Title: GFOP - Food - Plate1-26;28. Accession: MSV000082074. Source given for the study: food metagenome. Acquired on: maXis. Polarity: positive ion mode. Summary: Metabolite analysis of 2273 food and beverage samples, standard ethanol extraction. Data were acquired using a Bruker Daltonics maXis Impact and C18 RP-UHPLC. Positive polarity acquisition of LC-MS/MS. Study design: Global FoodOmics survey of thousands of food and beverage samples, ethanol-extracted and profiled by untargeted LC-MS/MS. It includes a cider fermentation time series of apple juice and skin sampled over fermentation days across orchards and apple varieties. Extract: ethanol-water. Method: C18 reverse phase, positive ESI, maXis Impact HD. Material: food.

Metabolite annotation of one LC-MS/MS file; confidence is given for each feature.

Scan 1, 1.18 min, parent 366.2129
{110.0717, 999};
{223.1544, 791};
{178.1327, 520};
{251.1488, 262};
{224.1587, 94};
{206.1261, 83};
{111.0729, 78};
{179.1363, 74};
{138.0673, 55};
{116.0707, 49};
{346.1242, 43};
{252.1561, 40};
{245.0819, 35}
Likely formula C17H27N5O4 ([M+H]+, ion C17H28N5O4+). Class: Carboxylic acids and derivatives.
Fragment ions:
  110.0717 C5H8N3+
  116.0707 C5H10NO2+
  178.1327 C10H16N3+
  223.1544 C11H19N4O+
Structure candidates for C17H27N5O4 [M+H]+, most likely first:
  CC(C)CC(NC(=O)C(N)Cc1cnc[nH]1)C(=O)N1CCCC1C(=O)O, p=44%
  CCC(C)C(NC(=O)C(N)Cc1cnc[nH]1)C(=O)N1CCCC1C(=O)O, p=16%
  other, p=40%

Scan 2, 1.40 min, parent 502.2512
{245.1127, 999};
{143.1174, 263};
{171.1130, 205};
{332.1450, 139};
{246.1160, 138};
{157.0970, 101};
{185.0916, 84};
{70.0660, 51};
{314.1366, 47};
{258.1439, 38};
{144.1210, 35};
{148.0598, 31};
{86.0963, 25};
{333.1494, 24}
Likely formula C21H35N5O9 ([M+H]+, ion C21H36N5O9+).
Fragment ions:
  70.0660 C4H8N+
  143.1174 C7H15N2O+
  157.0970 C7H13N2O2+
  171.1130 C8H15N2O2+
  185.0916 C8H13N2O3+
  245.1127 C10H17N2O5+
  332.1450 C13H22N3O7+

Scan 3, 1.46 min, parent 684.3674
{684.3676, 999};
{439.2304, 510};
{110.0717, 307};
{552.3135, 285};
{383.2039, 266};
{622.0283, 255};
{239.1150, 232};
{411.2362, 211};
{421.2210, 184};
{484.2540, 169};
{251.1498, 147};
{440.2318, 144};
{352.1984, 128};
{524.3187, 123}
Likely formula C29H49N9O10 ([M+H]+, ion C29H50N9O10+).
Fragment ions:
  110.0717 C5H8N3+
  239.1150 C12H17NO4+•
  251.1498 C12H19N4O2+
  383.2039 C16H27N6O5+
  411.2362 C22H35O7+
  552.3135 C25H42N7O7+
  684.3676 C29H50N9O10+ precursor

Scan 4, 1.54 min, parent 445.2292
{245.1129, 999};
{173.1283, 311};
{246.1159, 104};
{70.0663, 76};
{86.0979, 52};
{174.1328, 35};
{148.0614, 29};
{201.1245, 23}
Likely formula C19H32N4O8 ([M+H]+, ion C19H33N4O8+).
Fragment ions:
  173.1283 C8H17N2O2+
  245.1129 C10H17N2O5+

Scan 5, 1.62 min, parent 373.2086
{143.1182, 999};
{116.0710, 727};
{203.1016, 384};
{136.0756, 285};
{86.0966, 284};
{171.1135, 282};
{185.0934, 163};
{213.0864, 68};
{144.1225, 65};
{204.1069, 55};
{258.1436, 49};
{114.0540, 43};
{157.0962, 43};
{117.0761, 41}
Likely formula C16H28N4O6 ([M+H]+, ion C16H29N4O6+).
Fragment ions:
  86.0966 C5H12N+
  114.0540 C5H8NO2+
  116.0710 C5H10NO2+
  136.0756 C8H10NO+
  143.1182 C7H15N2O+
  157.0962 C7H13N2O2+
  171.1135 C8H15N2O2+
  203.1016 C8H15N2O4+
  213.0864 C9H13N2O4+
  258.1436 C11H20N3O4+

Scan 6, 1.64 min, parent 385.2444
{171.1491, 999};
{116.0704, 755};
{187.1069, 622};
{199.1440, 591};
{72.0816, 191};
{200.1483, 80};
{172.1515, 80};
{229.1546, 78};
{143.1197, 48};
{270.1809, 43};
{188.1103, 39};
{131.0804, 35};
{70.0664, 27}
Likely formula C18H32N4O5 ([M+H]+, ion C18H33N4O5+).
Fragment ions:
  72.0816 C4H10N+
  116.0704 C5H10NO2+
  171.1491 C9H19N2O+
  187.1069 C8H15N2O3+
  199.1440 C10H19N2O2+
  229.1546 C11H21N2O3+
  270.1809 C13H24N3O3+
Structure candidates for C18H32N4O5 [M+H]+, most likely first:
  CC(NC(=O)C(NC(=O)C(N)C(C)C)C(C)C)C(=O)N1CCCC1C(=O)O (in silico), p=22%
  other, p=78%

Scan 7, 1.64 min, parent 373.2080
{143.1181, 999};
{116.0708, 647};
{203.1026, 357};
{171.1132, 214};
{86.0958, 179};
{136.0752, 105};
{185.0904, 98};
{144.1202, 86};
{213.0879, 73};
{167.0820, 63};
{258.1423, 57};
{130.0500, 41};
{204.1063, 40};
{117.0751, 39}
Likely formula C16H28N4O6 ([M+H]+, ion C16H29N4O6+).
Fragment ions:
  86.0958 C5H12N+
  116.0708 C5H10NO2+
  130.0500 C5H8NO3+
  136.0752 C8H10NO+
  143.1181 C7H15N2O+
  167.0820 C8H11N2O2+
  171.1132 C8H15N2O2+
  203.1026 C8H15N2O4+

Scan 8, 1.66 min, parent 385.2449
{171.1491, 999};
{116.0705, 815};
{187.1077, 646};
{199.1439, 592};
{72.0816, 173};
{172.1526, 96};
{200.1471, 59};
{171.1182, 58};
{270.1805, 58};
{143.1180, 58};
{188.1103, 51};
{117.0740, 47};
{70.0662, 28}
Likely formula C18H32N4O5 ([M+H]+, ion C18H33N4O5+).
Fragment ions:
  72.0816 C4H10N+
  116.0705 C5H10NO2+
  143.1180 C7H15N2O+
  171.1491 C9H19N2O+
  187.1077 C8H15N2O3+
  199.1439 C10H19N2O2+
  270.1805 C13H24N3O3+
Structure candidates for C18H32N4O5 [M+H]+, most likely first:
  CC(NC(=O)C(NC(=O)C(N)C(C)C)C(C)C)C(=O)N1CCCC1C(=O)O (in silico), p=22%
  other, p=78%

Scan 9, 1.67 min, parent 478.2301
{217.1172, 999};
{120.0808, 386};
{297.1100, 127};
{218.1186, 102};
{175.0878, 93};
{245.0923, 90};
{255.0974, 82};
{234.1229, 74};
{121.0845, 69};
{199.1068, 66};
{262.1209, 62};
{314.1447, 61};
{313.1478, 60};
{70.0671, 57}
Likely formula C22H31N5O7 ([M+H]+, ion C22H32N5O7+).
Fragment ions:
  120.0808 C8H10N+
  199.1068 C9H15N2O3+
  217.1172 C9H17N2O4+
  234.1229 C12H16N3O2+
  245.0923 C13H13N2O3+
  255.0974 C11H15N2O5+
  297.1100 C16H15N3O3+•
  314.1447 C12H20N5O5+
Structure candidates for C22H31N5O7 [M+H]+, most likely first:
  CC(O)C(NC(=O)C1CCCN1C(=O)C(CC(N)=O)NC(=O)C(N)Cc1ccccc1)C(=O)O (in silico), p=20%
  other, p=80%

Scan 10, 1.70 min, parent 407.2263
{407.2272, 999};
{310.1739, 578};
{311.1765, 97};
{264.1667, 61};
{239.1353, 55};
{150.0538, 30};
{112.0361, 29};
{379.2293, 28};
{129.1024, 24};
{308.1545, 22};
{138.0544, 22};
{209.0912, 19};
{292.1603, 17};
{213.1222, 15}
Likely formula C18H32N4O5 ([M+Na]+, ion C18H32N4NaO5+).
Fragment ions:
  112.0361 C3H7NNaO2+
  129.1024 C6H13N2O+
  150.0538 C8H8NO2+
  310.1739 C13H25N3NaO4+
  407.2272 C18H32N4NaO5+ precursor
Structure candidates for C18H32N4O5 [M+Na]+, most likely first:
  CC(NC(=O)C(NC(=O)C(N)C(C)C)C(C)C)C(=O)N1CCCC1C(=O)O (in silico), p=17%
  other, p=83%

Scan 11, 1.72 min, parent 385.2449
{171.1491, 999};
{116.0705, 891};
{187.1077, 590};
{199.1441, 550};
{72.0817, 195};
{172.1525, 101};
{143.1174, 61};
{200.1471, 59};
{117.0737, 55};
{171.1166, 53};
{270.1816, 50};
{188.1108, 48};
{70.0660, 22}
Likely formula C18H32N4O5 ([M+H]+, ion C18H33N4O5+).
Fragment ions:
  116.0705 C5H10NO2+
  143.1174 C7H15N2O+
  171.1166 C13H15+
  171.1491 C9H19N2O+
  187.1077 C8H15N2O3+
  199.1441 C10H19N2O2+
  270.1816 C13H24N3O3+
Structure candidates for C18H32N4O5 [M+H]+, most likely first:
  CC(NC(=O)C(NC(=O)C(N)C(C)C)C(C)C)C(=O)N1CCCC1C(=O)O (in silico), p=22%
  other, p=78%

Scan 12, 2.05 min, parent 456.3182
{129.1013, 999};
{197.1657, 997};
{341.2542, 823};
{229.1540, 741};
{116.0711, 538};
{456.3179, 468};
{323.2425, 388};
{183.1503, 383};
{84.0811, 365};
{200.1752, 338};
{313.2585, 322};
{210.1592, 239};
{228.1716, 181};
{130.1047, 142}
Likely formula C22H41N5O5 ([M+H]+, ion C22H42N5O5+).
Fragment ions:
  84.0811 C5H10N+
  116.0711 C5H10NO2+
  129.1013 C6H13N2O+
  200.1752 C10H22N3O+
  210.1592 C11H20N3O+
  229.1540 C11H21N2O3+
  313.2585 C16H33N4O2+
  323.2425 C17H31N4O2+
  341.2542 C17H33N4O3+
  456.3179 C22H42N5O5+ precursor
Structure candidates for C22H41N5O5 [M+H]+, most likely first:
  CC(C)CC(NC(=O)C(NC(=O)C(N)CCCCN)C(C)C)C(=O)N1CCCC1C(=O)O (in silico), p=9%
  CCC(C)C(NC(=O)C(NC(=O)C(N)CCCCN)C(C)C)C(=O)N1CCCC1C(=O)O (in silico), p=3%
  other, p=88%

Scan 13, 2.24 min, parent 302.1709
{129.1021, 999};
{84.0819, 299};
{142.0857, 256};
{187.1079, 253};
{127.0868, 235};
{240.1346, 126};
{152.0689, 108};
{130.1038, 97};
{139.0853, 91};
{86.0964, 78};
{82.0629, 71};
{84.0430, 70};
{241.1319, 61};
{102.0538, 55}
Composition C13H24N3O5+; not identified further.
Fragment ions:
  86.0964 C5H12N+
  127.0868 C6H11N2O+
  129.1021 C6H13N2O+
  142.0857 C7H12NO2+
  187.1079 C8H15N2O3+
  240.1346 C11H18N3O3+

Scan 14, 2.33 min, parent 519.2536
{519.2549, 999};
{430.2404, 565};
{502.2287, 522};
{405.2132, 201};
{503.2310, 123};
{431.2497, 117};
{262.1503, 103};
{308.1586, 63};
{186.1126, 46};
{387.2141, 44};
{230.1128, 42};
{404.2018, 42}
Likely formula C22H36N6O7 ([M+Na]+, ion C22H36N6NaO7+). Class: Polypeptides.
Fragment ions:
  186.1126 C9H16NO3+
  230.1128 C9H16N3O4+
  262.1503 C9H20N5O4+
  405.2132 C20H29N4O5+
  430.2404 C20H33N5NaO4+
  431.2497 C19H35N4O7+
  519.2549 C22H36N6NaO7+ precursor
Structure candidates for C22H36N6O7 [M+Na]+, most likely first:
  CCC(C)C(NC(=O)C1CCCN1C(=O)CN)C(=O)N1CCCC1C(=O)NC(CC(N)=O)C(=O)O, p=8%
  CC(C)CC(NC(=O)C1CCCN1C(=O)CN)C(=O)N1CCCC1C(=O)NC(CC(N)=O)C(=O)O (in silico), p=3%
  other, p=89%

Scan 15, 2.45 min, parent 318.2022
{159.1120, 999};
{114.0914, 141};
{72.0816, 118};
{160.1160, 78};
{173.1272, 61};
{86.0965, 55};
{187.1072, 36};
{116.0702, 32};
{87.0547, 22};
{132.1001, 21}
Likely formula C14H27N3O5 ([M+H]+, ion C14H28N3O5+).
Fragment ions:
  72.0816 C4H10N+
  86.0965 C5H12N+
  114.0914 C6H12NO+
  159.1120 C7H15N2O2+
Structure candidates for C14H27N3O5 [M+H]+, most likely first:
  Ser-Val-Leu, CC(C)CC(NC(=O)C(NC(=O)C(N)CO)C(C)C)C(=O)O, p=15%
  Ser-Val-Ile, CCC(C)C(NC(=O)C(NC(=O)C(N)CO)C(C)C)C(=O)O, p=12%
  other, p=73%

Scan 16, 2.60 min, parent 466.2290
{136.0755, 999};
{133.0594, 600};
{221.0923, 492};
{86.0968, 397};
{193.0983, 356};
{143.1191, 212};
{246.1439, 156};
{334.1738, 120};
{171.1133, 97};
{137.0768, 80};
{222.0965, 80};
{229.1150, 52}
Likely formula C21H31N5O7 ([M+H]+, ion C21H32N5O7+).
Fragment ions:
  86.0968 C5H12N+
  136.0755 C8H10NO+
  171.1133 C8H15N2O2+
  221.0923 C11H13N2O3+
  246.1439 C10H20N3O4+

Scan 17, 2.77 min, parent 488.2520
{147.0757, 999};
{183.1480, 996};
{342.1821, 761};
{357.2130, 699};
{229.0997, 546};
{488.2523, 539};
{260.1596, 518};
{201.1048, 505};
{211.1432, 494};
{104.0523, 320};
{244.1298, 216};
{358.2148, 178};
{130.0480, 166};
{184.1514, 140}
Likely formula C21H37N5O6S ([M+H]+, ion C21H38N5O6S+). Class: Polypeptides.
Fragment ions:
  104.0523 C4H10NS+
  147.0757 C5H11N2O3+
  201.1048 C9H17N2OS+
  211.1432 C11H19N2O2+
  229.0997 C10H17N2O2S+
  260.1596 C11H22N3O4+
  342.1821 C19H24N3O3+
  357.2130 C16H29N4O5+
  488.2523 C21H38N5O6S+ precursor
Structure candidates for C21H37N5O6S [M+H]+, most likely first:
  CSCCC(N)C(=O)N1CCCC1C(=O)NC(CC(C)C)C(=O)NC(CCC(N)=O)C(=O)O (in silico), p=11%
  CCC(C)C(NC(=O)C1CCCN1C(=O)C(N)CCSC)C(=O)NC(CCC(N)=O)C(=O)O (in silico), p=6%
  other, p=83%

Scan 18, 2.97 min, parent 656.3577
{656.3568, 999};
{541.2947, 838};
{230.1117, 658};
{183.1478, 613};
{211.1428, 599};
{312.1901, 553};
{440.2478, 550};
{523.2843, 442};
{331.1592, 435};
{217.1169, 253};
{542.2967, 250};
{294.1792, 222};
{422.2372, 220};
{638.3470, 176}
C33H47FN7O6+ fits the precursor and fragments; [M+H]+ of C33H46FN7O6. Structure not assigned.
Fragment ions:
  230.1117 C7H14N6O3+•
  331.1592 C22H20FN2+
  422.2372 C26H31FN2O2+•
  440.2478 C26H33FN2O3+•
  638.3470 C33H45FN7O5+
  656.3568 C33H47FN7O6+ precursor

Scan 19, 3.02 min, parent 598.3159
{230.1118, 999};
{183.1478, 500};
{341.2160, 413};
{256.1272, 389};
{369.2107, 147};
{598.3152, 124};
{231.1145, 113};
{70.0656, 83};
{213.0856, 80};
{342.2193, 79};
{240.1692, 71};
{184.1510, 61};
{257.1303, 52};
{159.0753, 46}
Likely formula C26H43N7O9 ([M+H]+, ion C26H44N7O9+). Class: Polypeptides.
Fragment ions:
  70.0656 C4H8N+
  159.0753 C6H11N2O3+
  230.1118 C7H14N6O3+•
  256.1272 C9H16N6O3+•
  341.2160 C15H33O8+
  369.2107 C16H33O9+
  598.3152 C26H44N7O9+ precursor
Structure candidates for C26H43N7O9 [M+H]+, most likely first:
  CCC(C)C(NC(=O)C1CCCN1C(=O)CNC(=O)C(N)C(C)O)C(=O)N1CCCC1C(=O)NC(CC(N)=O)C(=O)O (in silico), p=15%
  other, p=85%

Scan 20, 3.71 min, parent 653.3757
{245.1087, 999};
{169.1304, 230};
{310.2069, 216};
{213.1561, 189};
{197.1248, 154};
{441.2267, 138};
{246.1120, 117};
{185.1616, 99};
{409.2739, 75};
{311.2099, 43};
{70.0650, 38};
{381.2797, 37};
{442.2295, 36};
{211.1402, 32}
Unknown.

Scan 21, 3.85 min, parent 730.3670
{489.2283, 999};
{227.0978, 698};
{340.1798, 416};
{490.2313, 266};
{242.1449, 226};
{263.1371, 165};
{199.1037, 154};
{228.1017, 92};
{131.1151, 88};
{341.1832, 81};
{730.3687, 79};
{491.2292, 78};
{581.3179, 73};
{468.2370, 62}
Level 4: C40H46F3N7O3 | [M+H]+.
Fragment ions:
  199.1037 C10H13F2N2+
  340.1798 C23H22N3+
  730.3687 C40H47F3N7O3+ precursor

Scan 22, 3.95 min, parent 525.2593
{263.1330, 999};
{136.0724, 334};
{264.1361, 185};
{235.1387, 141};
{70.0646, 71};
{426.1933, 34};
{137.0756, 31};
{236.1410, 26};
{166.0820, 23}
No annotation.

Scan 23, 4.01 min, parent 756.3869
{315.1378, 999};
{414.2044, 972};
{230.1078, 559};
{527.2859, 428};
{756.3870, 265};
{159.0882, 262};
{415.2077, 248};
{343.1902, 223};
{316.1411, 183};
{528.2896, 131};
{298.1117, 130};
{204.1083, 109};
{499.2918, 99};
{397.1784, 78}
Formula C41H50FN7O6 ([M+H]+), rings plus double bonds: 20. No structure assigned.
Fragment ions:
  159.0882 C5H11N4O2+
  204.1083 C6H14N5O3+
  230.1078 C13H13FN3+
  298.1117 C17H15FN2O2+•
  756.3870 C41H51FN7O6+ precursor
